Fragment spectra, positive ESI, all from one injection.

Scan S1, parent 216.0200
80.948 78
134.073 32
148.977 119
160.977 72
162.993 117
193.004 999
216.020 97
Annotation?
Unknown. RT 12.5 min.

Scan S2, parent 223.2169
65.096 18
69.045 25 C3H5N2+
77.004 19
83.894 20
182.191 144 C12H24N+
223.217 999 C14H27N2+ precursor
Annotation?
The ion is C14H27N2+. Estimated probability 1.00. RT 13.2 min.

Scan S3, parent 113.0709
69.034 40
69.045 122 C3H5N2+
83.061 999 C4H7N2+
84.064 28
86.060 320 C4H8NO+
113.071 550 C5H9N2O+ precursor
Identity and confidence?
Likely formula C5H8N2O ([M+H]+, ion C5H9N2O+). Estimated probability 0.77. RT 13.3 min.

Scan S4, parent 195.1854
69.045 60 C3H5N2+
83.086 66 C6H11+
87.977 7
89.060 45
96.068 15
97.065 11
114.128 125 C7H16N+
195.186 999 C12H23N2+ precursor
What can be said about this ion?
The ion is C12H23N2+. Estimated probability 0.97. RT 13.4 min.

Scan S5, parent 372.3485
64.018 45 C4H2N+
69.941 45
70.066 72 C4H8N+
87.055 46
88.076 999 C4H10NO+
89.060 120
97.110 50
106.086 100 C4H12NO2+
133.086 56
181.921 75
253.168 54
283.263 208 C18H35O2+
310.312 76 C20H40NO+
311.294 359 C20H39O2+
372.346 129 C22H46NO3+ precursor
Annotation?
Likely formula C22H45NO3 ([M+H]+, ion C22H46NO3+). Estimated probability 0.95. RT 13.4 min.
Possible structures for C22H45NO3 [M+H]+ (probability): N,N-bis(2-hydroxyethyl)octadecanamide, CCCCCCCCCCCCCCCCCC(=O)N(CCO)CCO 0.28 | 2-(2-hydroxyethylamino)ethyl octadecanoate, CCCCCCCCCCCCCCCCCC(=O)OCCNCCO 0.24 | other 0.48

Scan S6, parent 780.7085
57.070 925 C4H9+
67.055 303 C5H7+
69.070 587 C5H9+
71.086 687 C5H11+
81.070 852 C6H9+
83.086 507 C6H11+
85.101 492 C6H13+
95.086 999 C7H11+
97.101 328 C7H13+
109.101 592 C8H13+
121.101 313 C9H13+
123.117 316 C9H15+
135.117 226 C10H15+
285.242 196 C17H33O3+
507.444 302
509.456 682 C32H61O4+
521.458 354 C33H61O4+
535.473 361 C34H63O4+
What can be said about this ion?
triacylglycerol; TG 45:1; C48H90O6; [M+NH4]+. RT 11.2 min.

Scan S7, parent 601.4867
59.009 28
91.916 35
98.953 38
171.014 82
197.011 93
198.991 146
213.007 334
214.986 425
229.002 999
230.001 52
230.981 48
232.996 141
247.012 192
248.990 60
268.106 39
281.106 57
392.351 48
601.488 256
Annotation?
No confident match or formula. RT 11.9 min.

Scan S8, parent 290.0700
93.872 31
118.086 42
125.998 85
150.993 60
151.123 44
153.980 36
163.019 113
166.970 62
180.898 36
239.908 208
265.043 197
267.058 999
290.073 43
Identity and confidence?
No annotation. RT 12.8 min.

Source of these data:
Mass spectrometer: Q Exactive
This injection: run type: blank
Title: ONR Primary - Rat - fecal
MassIVE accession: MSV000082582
